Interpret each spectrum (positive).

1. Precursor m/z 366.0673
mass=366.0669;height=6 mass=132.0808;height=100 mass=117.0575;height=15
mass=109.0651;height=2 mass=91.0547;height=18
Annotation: Level 2: Indapamide | C16H16ClN3O3S | [M+H]+ | CC1Cc2ccccc2N1NC(=O)c1ccc(Cl)c(S(N)(=O)=O)c1. It comes off at 6.9 min.
Peak assignments: 91.0547 C7H7+ benzyl/tropylium; 109.0651 C7H9O+; 117.0575 C8H7N+•; 132.0808 C9H10N+ (piece *N1c2ccccc2CC1C); 366.0669 precursor

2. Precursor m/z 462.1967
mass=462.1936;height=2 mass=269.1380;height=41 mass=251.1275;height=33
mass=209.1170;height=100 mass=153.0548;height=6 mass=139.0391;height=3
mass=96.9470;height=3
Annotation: Ion C20H32NO11+, likely [M+NH4]+ of C20H28O11; structure open. It comes off at 6.8 min.
Peak assignments: 153.0548 C8H9O3+; 209.1170 C12H17O3+; 462.1936 precursor

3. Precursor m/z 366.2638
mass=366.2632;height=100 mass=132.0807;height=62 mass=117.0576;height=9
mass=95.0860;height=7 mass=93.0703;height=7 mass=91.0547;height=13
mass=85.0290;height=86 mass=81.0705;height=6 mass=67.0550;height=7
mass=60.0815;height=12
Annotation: Ion formula C21H36NO4+; adduct and structure open. It comes off at 7.0 min.
Peak assignments: 60.0815 C3H10N+; 67.0550 C5H7+; 81.0705 C6H9+; 85.0290 C4H5O2+; 91.0547 C7H7+; 93.0703 C7H9+; 95.0860 C7H11+; 117.0576 C8H7N+•; 132.0807 C9H10N+; 366.2632 precursor

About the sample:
Species: Homo sapiens
Study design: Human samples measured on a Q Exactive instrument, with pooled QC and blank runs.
This injection: method: Q Exactive
Study: data grenoble-08-06-2020-blabla
Keywords: chu
